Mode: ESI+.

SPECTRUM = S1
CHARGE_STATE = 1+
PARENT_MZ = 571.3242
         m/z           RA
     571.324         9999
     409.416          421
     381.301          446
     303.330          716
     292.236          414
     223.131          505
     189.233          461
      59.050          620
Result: No confident match or formula. Retention 517 s.

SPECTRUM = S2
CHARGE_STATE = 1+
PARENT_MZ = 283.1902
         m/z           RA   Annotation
     268.977         3950
     267.000          612
     265.179          897
     247.170         1175 C16H23O2+ (loss of 2 H2O)
     209.133          641
     163.112         2313   C11H15O+
     145.101         1805    C11H13+
     143.070         3850   C7H11O3+
     137.096          812    C9H13O+
     135.117         3354    C10H15+
     133.101          587    C10H13+
     131.086          587    C10H11+
     127.112          781    C8H15O+
     125.060         1104    C7H9O2+
     123.117          704     C9H15+
     121.101         1576     C9H13+
     119.086         1875     C9H11+
     117.070          663      C9H9+
     113.096          712    C7H13O+
     109.102         1222     C8H13+
     107.086         1940     C8H11+
      97.102         1892     C7H13+
      97.065         2795     C6H9O+
      95.086         2223     C7H11+
      93.070         2037      C7H9+
      91.055         1094      C7H7+
      85.065         9999     C5H9O+
      83.086         1112     C6H11+
      81.071         2466      C6H9+
      79.055         2374      C6H7+
      73.065          704     C4H9O+
      71.050          723     C4H7O+
      69.070         6904      C5H9+
      67.055         2223      C5H7+
      57.071         9896      C4H9+
      55.055         1614      C4H7+
Result: The ion is C16H27O4+. Confidence 0.98. Retention 513 s.

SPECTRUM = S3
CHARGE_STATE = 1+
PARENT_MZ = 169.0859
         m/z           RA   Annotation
     169.086         9999 C9H13O3+ precursor
     154.063          810  C8H10O3+•
     151.076          300 C9H11O2+ (loss of H2O)
     141.127         1291
     133.065          228 C9H9O+ (loss of 2 H2O)
     127.075          159 C7H11O2+ (loss of C2H2O)
     127.039          591 C6H7O3+ (loss of C3H6)
     123.081          772 C8H11O+ (loss of CH2O2)
     123.045          161 C7H7O2+ (loss of C2H6O)
     114.031          136
     113.108          192
     113.024          299 C5H5O3+ (loss of C4H8)
     111.081          147 C7H11O+ (loss of C2H2O2)
     111.044          113 C6H7O2+ (loss of C3H6O)
     109.065          400 C7H9O+ (loss of C2H4O2)
     109.028          134 C6H5O2+ (loss of C3H8O)
     105.070          533 C8H9+ (loss of CH2O2 + H2O)
      99.081          608 C6H11O+ (loss of C3H2O2)
      99.044          174 C5H7O2+ (loss of C4H6O)
      97.065          299 C6H9O+ (loss of C3H4O2)
      95.086         1339 C7H11+ (loss of C2H2O3)
      93.070          162 C7H9+ (loss of C2H4O3)
      85.029          138 C4H5O2+ (loss of C5H8O)
      83.050          160 C5H7O+ (loss of C4H6O2)
      81.070          560 C6H9+ (loss of C3H4O3)
      79.055          118 C6H7+ (loss of C3H6O3)
      71.086          693 C5H11+ (loss of C4H2O3)
      71.050          737 C4H7O+ (loss of C5H6O2)
      71.013          201 C3H3O2+ (loss of C6H10O)
      69.070          140      C5H9+
      69.034          127     C4H5O+
      67.055          478      C5H7+
      57.070          167      C4H9+
      57.045          351
      57.034          117     C3H5O+
      55.055          238      C4H7+
Result: Ion C9H13O3+, likely [M+H]+ of C9H12O3; structure open. Confidence 0.91. Retention 508 s.

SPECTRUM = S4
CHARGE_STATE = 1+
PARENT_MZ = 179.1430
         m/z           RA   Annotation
     179.143         9999 C12H19O+ precursor
     171.014          274
     161.133         2060 C12H17+ (loss of H2O)
     161.096          817
     151.148         1327 C11H19+ (loss of CO)
     151.112          627 C10H15O+ (loss of C2H4)
     137.133         3274 C10H17+ (loss of C2H2O)
     137.096         3137 C9H13O+ (loss of C3H6)
     135.117         1428 C10H15+ (loss of C2H4O)
     133.101         1473 C10H13+ (loss of C2H6O)
     125.096          349 C8H13O+ (loss of C4H6)
     124.089          431
     123.117          875 C9H15+ (loss of C3H4O)
     123.081         3164 C8H11O+ (loss of C4H8)
     121.101         2344 C9H13+ (loss of C3H6O)
     119.086         1788 C9H11+ (loss of C3H8O)
     109.102         3442 C8H13+ (loss of C4H6O)
     109.065         1448 C7H9O+ (loss of C5H10)
     107.086         1008 C8H11+ (loss of C4H8O)
     105.070          890 C8H9+ (loss of C4H10O)
      97.065          482 C6H9O+ (loss of C6H10)
      95.086         4060 C7H11+ (loss of C5H8O)
      93.070          998 C7H9+ (loss of C5H10O)
      91.055          505 C7H7+ (loss of C5H12O)
      83.086         1104 C6H11+ (loss of C6H8O)
      83.050          514 C5H7O+ (loss of C7H12)
      81.070         1579 C6H9+ (loss of C6H10O)
      79.055          389      C6H7+
      71.050          296     C4H7O+
      69.071         1120      C5H9+
      69.034          376     C4H5O+
      67.055          999      C5H7+
      59.050          692     C3H7O+
      57.071         1094      C4H9+
      57.034          412     C3H5O+
      55.055          856      C4H7+
Result: The ion is C12H19O+. Confidence 1.00. Retention 509 s.

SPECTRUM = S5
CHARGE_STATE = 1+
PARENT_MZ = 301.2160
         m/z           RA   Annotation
     301.216         9999 C20H29O2+ precursor
     283.206         2337 C20H27O+ (loss of H2O)
     227.143         1826 C16H19O+ (loss of C4H10O)
     215.143         1543 C15H19O+ (loss of C5H10O)
     209.133         2099
     203.143         5580 C14H19O+ (loss of C6H10O)
     201.128         2342   C14H17O+
     199.149         2420    C15H19+
     189.128         1649   C13H17O+
     187.148         1680    C14H19+
     185.133         1644    C14H17+
     183.117         2038    C14H15+
     171.117         1564    C13H15+
     163.112         1684   C11H15O+
     159.117         2201    C12H15+
     157.101         2179    C12H13+
     150.104         2605  C10H14O+•
     145.102         2763    C11H13+
     143.086         1717    C11H11+
     137.096         1706    C9H13O+
     133.102         1633    C10H13+
     133.065         3996     C9H9O+
     125.096         2130    C8H13O+
     121.101         2473     C9H13+
     119.086         2829     C9H11+
     111.081         3188    C7H11O+
     109.102         1792     C8H13+
     107.086         2323     C8H11+
     105.070         1700      C8H9+
      97.065         1583     C6H9O+
      95.086         3498     C7H11+
      93.070         2330      C7H9+
      85.065         3332     C5H9O+
      83.050         1664     C5H7O+
      81.070         4763      C6H9+
      69.070         3176      C5H9+
Result: The ion is C20H29O2+. Confidence 1.00. Retention 517 s.

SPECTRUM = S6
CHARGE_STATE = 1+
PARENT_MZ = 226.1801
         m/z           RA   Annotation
     226.180         9242 C13H24NO2+ precursor
     198.185         1528 C12H24NO+ (loss of CO)
     181.159         1821 C12H21O+ (loss of CH3NO)
     180.175         9999 C12H22N+ (loss of CH2O2)
     173.133         1512 C13H17+ (loss of 2 H2O + NH3)
     163.148         5244 C12H19+ (loss of CH5NO2)
     138.128          961 C9H16N+ (loss of C4H8O2)
     135.117          757 C10H15+ (loss of C3H9NO2)
     131.085          835 C10H11+ (loss of C3H13NO2)
     128.107          593 C7H14NO+ (loss of C6H10O)
     125.096          902    C8H13O+
     124.112         1661    C8H14N+
     123.117          576     C9H15+
     121.101         3579     C9H13+
     114.091         1288   C6H12NO+
     111.081         1488    C7H11O+
     110.097         1010    C7H12N+
     109.102         1036     C8H13+
     107.086         3645     C8H11+
     100.076         1610   C5H10NO+
      97.102         3977     C7H13+
      97.065         1842     C6H9O+
      96.081          615    C6H10N+
      95.086         4926     C7H11+
      93.070         2573      C7H9+
      86.061          977    C4H8NO+
      85.065          719     C5H9O+
      83.086         6557     C6H11+
      81.070         5688      C6H9+
      79.055         1396      C6H7+
      71.086         1278     C5H11+
      71.050          649     C4H7O+
      69.070         3369      C5H9+
      67.055         2114      C5H7+
      57.071         2197      C4H9+
      55.055         2724      C4H7+
Result: The ion is C13H24NO2+. Confidence 1.00. Retention 507 s.

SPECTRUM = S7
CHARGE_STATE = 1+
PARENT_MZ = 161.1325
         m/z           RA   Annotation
     161.132         6201 C12H17+ precursor
     146.072          250
     143.086          256
     137.987          594
     133.101         3208 C10H13+ (loss of C2H4)
     133.065         1981
     119.086         7333 C9H11+ (loss of C3H6)
     114.971          267
     105.070         9999 C8H9+ (loss of C4H8)
      93.070          423 C7H9+ (loss of C5H8)
      91.055         3579 C7H7+ (loss of C5H10)
      81.070          538 C6H9+ (loss of C6H8)
      79.055          409 C6H7+ (loss of C6H10)
      78.950          276
      69.070          317
      67.055          398
      55.055          338
Result: The ion is C12H17+. Confidence 1.00. Retention 523 s.

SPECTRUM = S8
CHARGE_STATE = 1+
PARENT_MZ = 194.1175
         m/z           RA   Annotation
     194.118         9999 C11H16NO2+ precursor
     177.091          351 C11H13O2+ (loss of NH3)
     176.107         1960 C11H14NO+ (loss of H2O)
     170.973          146
     166.122          785 C10H16NO+ (loss of CO)
     165.079          451 C9H11NO2+•
     158.015           85
     151.098          131
     149.096          501 C10H13O+ (loss of CH3NO)
     149.060          149 C9H9O2+ (loss of C2H7N)
     148.112          105 C10H14N+ (loss of CH2O2)
     141.970           98
     138.091         1942 C8H12NO+ (loss of C3H4O)
     137.083          143
     135.044          393 C8H7O2+ (loss of C3H9N)
     133.088           94
     131.086          141 C10H11+ (loss of CH5NO2)
     125.074           77
     124.076          112 C7H10NO+ (loss of C4H6O)
     123.068           86
     121.102           92 C9H13+ (loss of C2H3NO2)
     110.104           96
     109.102           95 C8H13+ (loss of C3H3NO2)
      58.066          156     C3H8N+
      57.034          229     C3H5O+
Result: Ion C11H16NO2+, likely [M+H]+ of C11H15NO2; structure open. Confidence 0.91. Retention 531 s.

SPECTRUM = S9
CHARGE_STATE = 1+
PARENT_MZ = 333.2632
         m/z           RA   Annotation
     279.232         2717 C18H31O2+ (loss of 3 H2O)
     243.210          693
     195.138         3069
     177.128         1808   C12H17O+
     173.132         1230    C13H17+
     161.133          583
     159.117         2491    C12H15+
     149.133         3457    C11H17+
     147.117          675    C11H15+
     145.101          752    C11H13+
     137.133         1487    C10H17+
     137.096          718    C9H13O+
     135.117         2629    C10H15+
     133.101         1687
     131.086         1062    C10H11+
     123.117         2805     C9H15+
     123.081          644    C8H11O+
     121.101         1888     C9H13+
     119.086         1120     C9H11+
     113.096          823    C7H13O+
     109.101         5424     C8H13+
     107.086         1765     C8H11+
     105.070          608      C8H9+
      97.101         1006     C7H13+
      97.065          848     C6H9O+
      95.086         9975     C7H11+
      93.070         2119      C7H9+
      85.065          908     C5H9O+
      83.086         1252     C6H11+
      81.070         9999      C6H9+
      79.055          859      C6H7+
      71.050          906     C4H7O+
      69.071         2307      C5H9+
      67.055         7719      C5H7+
      57.071          599      C4H9+
      55.055          850      C4H7+
Result: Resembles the [M+H]+ spectrum of FA 18:1;O2 (m/z 315.2530); the precursor differs by +H2O. Ion formula C18H37O5+. Suggests water added: a hydrated form, or a less dehydrated ion of the same compound. The formula is firmer than the structure. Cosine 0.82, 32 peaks. Retention 511 s.

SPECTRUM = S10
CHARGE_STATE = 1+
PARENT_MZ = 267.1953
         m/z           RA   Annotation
     267.196          718 C16H27O3+ precursor
     249.185          988 C16H25O2+ (loss of H2O)
     221.190         1611 C15H25O+ (loss of CH2O2)
     203.179          762 C15H23+ (loss of CH2O2 + H2O)
     153.091          626   C9H13O2+
     147.117          746    C11H15+
     139.112         1815    C9H15O+
     137.096          829    C9H13O+
     137.060         2990    C8H9O2+
     135.117          989    C10H15+
     133.101         1033    C10H13+
     127.075         1328   C7H11O2+
     123.117          555     C9H15+
     123.081          679    C8H11O+
     121.101         2265     C9H13+
     119.086          903     C9H11+
     109.102          798     C8H13+
     109.065         9999     C7H9O+
     107.086         1124     C8H11+
     105.070          516      C8H9+
      97.102          791     C7H13+
      97.065         1179     C6H9O+
      95.086         1915     C7H11+
      95.050          568     C6H7O+
      93.070         2267      C7H9+
      91.055          748      C7H7+
      85.065         1539     C5H9O+
      83.086          745     C6H11+
      81.070         7299      C6H9+
      79.055         1603      C6H7+
      71.050          971     C4H7O+
      69.070         2479      C5H9+
      67.055         3081      C5H7+
      57.071          574      C4H9+
      55.055         1141      C4H7+
      55.018          504     C3H3O+
Result: The ion is C16H27O3+. Confidence 1.00. Retention 530 s.

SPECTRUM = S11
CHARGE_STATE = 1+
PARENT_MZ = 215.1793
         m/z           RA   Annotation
     215.179         9999 C16H23+ precursor
     197.132          321
     192.232          209
     187.149         1061 C14H19+ (loss of C2H4)
     173.133         2983 C13H17+ (loss of C3H6)
     171.116          431
     159.117         3457 C12H15+ (loss of C4H8)
     159.080          236
     147.117          636 C11H15+ (loss of C5H8)
     145.101         3276 C11H13+ (loss of C5H10)
     136.954          218
     133.102         1749 C10H13+ (loss of C6H10)
     131.086         3391 C10H11+ (loss of C6H12)
     131.049          204
     125.097          209
     121.101          701 C9H13+ (loss of C7H10)
     119.086         1154 C9H11+ (loss of C7H12)
     117.070          870 C9H9+ (loss of C7H14)
     109.102          399     C8H13+
     107.086          726     C8H11+
     105.070          923      C8H9+
      97.102          366     C7H13+
      95.086         1285     C7H11+
      93.070          636      C7H9+
      91.055          698      C7H7+
      83.086          356     C6H11+
      81.070          688      C6H9+
      79.055          503      C6H7+
      74.097          476
      69.071          591      C5H9+
      67.055          645      C5H7+
      55.055          524      C4H7+
Result: The ion is C16H23+. Confidence 1.00. Retention 517 s.

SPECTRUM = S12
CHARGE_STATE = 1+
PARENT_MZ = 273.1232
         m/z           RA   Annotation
     273.124         1473 C15H17N2O3+ precursor
     256.097         9999 C15H14NO3+ (loss of NH3)
     256.066          320
     255.174          298
     255.113         1095 C15H15N2O2+ (loss of H2O)
     241.074          281
     240.090          385
     228.126          507
     228.102         3296 C14H14NO2+ (loss of CH3NO)
     228.065          644 C13H10NO3+ (loss of C2H7N)
     227.118         5307 C14H15N2O+ (loss of CH2O2)
     227.082          363
     212.095          476
     210.091          802 C14H12NO+ (loss of CH5NO2)
     200.107         1499 C13H14NO+ (loss of C2H3NO2)
     200.071         1102 C12H10NO2+ (loss of C3H7NO)
     199.124          961 C13H15N2+ (loss of C2H2O3)
     188.071          534 C11H10NO2+ (loss of C4H7NO)
     186.092          738 C12H12NO+ (loss of C3H5NO2)
     182.096          328
     172.112          346
     172.076          340
     162.055         2230   C9H8NO2+
     159.117          337
     157.102          327
     148.076          545   C9H10NO+
     138.055         9516   C7H8NO2+
     136.076         4841   C8H10NO+
     120.044          289
     110.060          665    C6H8NO+
     109.102          367
      95.049          831     C6H7O+
      93.070          348
      91.055          285
      81.070          339
      67.055         4882      C5H7+
Result: Ion C15H17N2O3+, likely [M+H]+ of C15H16N2O3; structure open. Confidence 0.85. Retention 513 s.

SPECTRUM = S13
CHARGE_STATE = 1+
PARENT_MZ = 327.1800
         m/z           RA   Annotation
     327.179          842 C17H27O6+ precursor
     309.171         2712 C17H25O5+ (loss of H2O)
     291.159         2898 C17H23O4+ (loss of 2 H2O)
     263.164         9999 C16H23O3+ (loss of CH2O2 + H2O)
     253.108          770 C13H17O5+ (loss of C4H10O)
     235.097         1496
     219.002          749
     207.102         1144  C12H15O3+
     193.086         1250  C11H13O3+
     175.075          619  C11H11O2+
     167.107          679  C10H15O2+
     165.092          361
     161.132          312
     161.096          361
     153.091          364
     149.134          308
     149.096          476   C10H13O+
     133.103          360
     131.086          316
     123.117          336
     123.080          360
     121.102          629     C9H13+
     119.086          340
     111.081          512    C7H11O+
     111.045          468    C6H7O2+
     109.102          484     C8H13+
     107.086          424     C8H11+
      97.065         4726     C6H9O+
      95.086          869     C7H11+
      93.070          348
      83.050          320
      81.070          587      C6H9+
      69.071          422      C5H9+
      67.055          343
      57.071         1047      C4H9+
      55.018          383
Result: The ion is C17H27O6+. Confidence 0.99. Retention 525 s.

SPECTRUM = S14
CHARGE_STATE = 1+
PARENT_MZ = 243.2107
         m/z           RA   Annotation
     243.211         9999 C18H27+ precursor
     223.082          470
     215.179          332 C16H23+ (loss of C2H4)
     201.163          873 C15H21+ (loss of C3H6)
     187.148         1810 C14H19+ (loss of C4H8)
     185.132          263 C14H17+ (loss of C4H10)
     175.149          267 C13H19+ (loss of C5H8)
     173.132         2451 C13H17+ (loss of C5H10)
     164.984          255
     163.148          303 C12H19+ (loss of C6H8)
     161.132         1794 C12H17+ (loss of C6H10)
     159.117         1846 C12H15+ (loss of C6H12)
     149.132          619 C11H17+ (loss of C7H10)
     147.117         1391 C11H15+ (loss of C7H12)
     146.811          205
     145.101         1996 C11H13+ (loss of C7H14)
     135.117         1069    C10H15+
     133.101         1451    C10H13+
     131.085         1971    C10H11+
     123.117          302     C9H15+
     121.101         1727     C9H13+
     119.086         1157     C9H11+
     117.070          915      C9H9+
     114.156          189
     109.101         1086     C8H13+
     107.086         1085     C8H11+
     105.070         1006      C8H9+
      95.086         1603     C7H11+
      93.070         1251      C7H9+
      91.055          697      C7H7+
      83.086          288     C6H11+
      81.070         1337      C6H9+
      79.055          500      C6H7+
      69.070          635      C5H9+
      67.055          911      C5H7+
      55.055          304      C4H7+
Result: The ion is C18H27+. Confidence 1.00. Retention 515 s.

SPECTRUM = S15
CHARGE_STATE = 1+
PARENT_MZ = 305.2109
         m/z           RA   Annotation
     305.211         2085 C19H29O3+ precursor
     287.201          928 C19H27O2+ (loss of H2O)
     207.138          777 C13H19O2+ (loss of C6H10O)
     191.143         9999   C13H19O+
     177.127          451   C12H17O+
     165.128         2607   C11H17O+
     165.091         2605  C10H13O2+
     161.133          499    C12H17+
     161.096         1022   C11H13O+
     159.117          595    C12H15+
     157.101          538    C12H13+
     147.117          511    C11H15+
     145.101          526    C11H13+
     135.117          704    C10H15+
     135.080         1638    C9H11O+
     133.102          953    C10H13+
     131.085          442    C10H11+
     125.060          508    C7H9O2+
     123.081         2580    C8H11O+
     121.102         1174     C9H13+
     121.065          677     C8H9O+
     119.086          815     C9H11+
     109.102         9887     C8H13+
     109.065          512     C7H9O+
     107.086          942     C8H11+
     105.070          772      C8H9+
      99.044          518    C5H7O2+
      97.065         1689     C6H9O+
      95.086         1835     C7H11+
      95.050          493     C6H7O+
      93.070          896      C7H9+
      81.071         1566      C6H9+
      79.055          485      C6H7+
      71.050          710     C4H7O+
      69.071         2768      C5H9+
      67.055         1230      C5H7+
Result: The ion is C19H29O3+. Confidence 1.00. Retention 513 s.

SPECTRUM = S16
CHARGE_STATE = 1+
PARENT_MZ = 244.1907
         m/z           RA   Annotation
     226.180         9999 C13H24NO2+ (loss of H2O)
     226.155          460
     224.264          480
     198.186         1680 C12H24NO+ (loss of CH2O2)
     181.159         1044 C12H21O+ (loss of CH5NO2)
     180.175         4091 C12H22N+ (loss of CH2O2 + H2O)
     173.133          918 C13H17+ (loss of H9NO3)
     163.148         2654 C12H19+ (loss of CH7NO3)
     135.117          482    C10H15+
     124.112          702    C8H14N+
     121.102         1188     C9H13+
     114.092          551   C6H12NO+
     111.081          651    C7H11O+
     107.086         1689     C8H11+
     100.076          412   C5H10NO+
      97.101         1379     C7H13+
      97.065          514     C6H9O+
      95.086         1738     C7H11+
      93.070         1071      C7H9+
      83.086         2145     C6H11+
      81.070         1918      C6H9+
      71.086          420     C5H11+
      69.071          780      C5H9+
      67.055          907      C5H7+
      57.070          494      C4H9+
      55.055          875      C4H7+
Result: Ion C13H26NO3+, likely [M+H]+ of C13H25NO3; structure open. Confidence 0.97. Retention 508 s.
Ranked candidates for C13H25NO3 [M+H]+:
- 13-amino-13-oxotridecanoic acid, NC(=O)CCCCCCCCCCCC(=O)O (in silico) (21%)
- other (79%)

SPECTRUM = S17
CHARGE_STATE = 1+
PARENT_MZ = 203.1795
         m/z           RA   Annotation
     203.179         9999 C15H23+ precursor
     175.148          949 C13H19+ (loss of C2H4)
     161.132         1859 C12H17+ (loss of C3H6)
     147.117         4536 C11H15+ (loss of C4H8)
     135.117          415 C10H15+ (loss of C5H8)
     133.101         3403 C10H13+ (loss of C5H10)
     123.117          844 C9H15+ (loss of C6H8)
     121.101         1907 C9H13+ (loss of C6H10)
     119.086         2578 C9H11+ (loss of C6H12)
     109.101         3720 C8H13+ (loss of C7H10)
     107.086         3144 C8H11+ (loss of C7H12)
     105.070         2605 C8H9+ (loss of C7H14)
      97.102          121
      95.086         4951     C7H11+
      93.070         1295      C7H9+
      91.055          646      C7H7+
      83.086          255     C6H11+
      81.070         2313      C6H9+
      79.055          289      C6H7+
      69.070          767      C5H9+
      67.055          649      C5H7+
      55.055          188
Result: The ion is C15H23+. Confidence 1.00. Retention 526 s.

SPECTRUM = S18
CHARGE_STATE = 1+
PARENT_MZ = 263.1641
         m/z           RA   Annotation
     263.164         9999 C16H23O3+ precursor
     245.153         1470
     217.159          648 C15H21O+ (loss of CH2O2)
     207.102         1741 C12H15O3+ (loss of C4H8)
     203.143         2470 C14H19O+ (loss of C2H4O2)
     189.091         1258 C12H13O2+ (loss of C4H10O)
     185.133          644 C14H17+ (loss of C2H6O3)
     179.107          542 C11H15O2+ (loss of C5H8O)
     175.149          677 C13H19+ (loss of C3H4O3)
     163.076          704  C10H11O2+
     161.133          594    C12H17+
     161.096         2306   C11H13O+
     159.117         1022    C12H15+
     157.102          786    C12H13+
     149.096          558   C10H13O+
     147.117          550    C11H15+
     147.081         2693   C10H11O+
     143.086          583    C11H11+
     137.096          533    C9H13O+
     135.117          546    C10H15+
     135.081          967    C9H11O+
     133.102         2015    C10H13+
     121.102         1173     C9H13+
     119.086         1725     C9H11+
     109.102          668     C8H13+
     107.086         1126     C8H11+
     105.070          728      C8H9+
      97.065          651     C6H9O+
      95.086         1329     C7H11+
      95.049          565     C6H7O+
      93.070         1242      C7H9+
      81.071         1617      C6H9+
      79.055          541      C6H7+
      69.071          727      C5H9+
      57.071         2478      C4H9+
      55.055          540      C4H7+
Result: The ion is C16H23O3+. Confidence 1.00. Retention 520 s.

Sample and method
Species: Mastigocladus laminosus SAG 4.840
Acquired on: Q Exactive HF
Preparation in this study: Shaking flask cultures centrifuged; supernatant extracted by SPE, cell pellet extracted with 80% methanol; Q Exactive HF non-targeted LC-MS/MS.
Setting: shaking flask culture
Material: culture supernatant
Extract: solid phase extraction
Project: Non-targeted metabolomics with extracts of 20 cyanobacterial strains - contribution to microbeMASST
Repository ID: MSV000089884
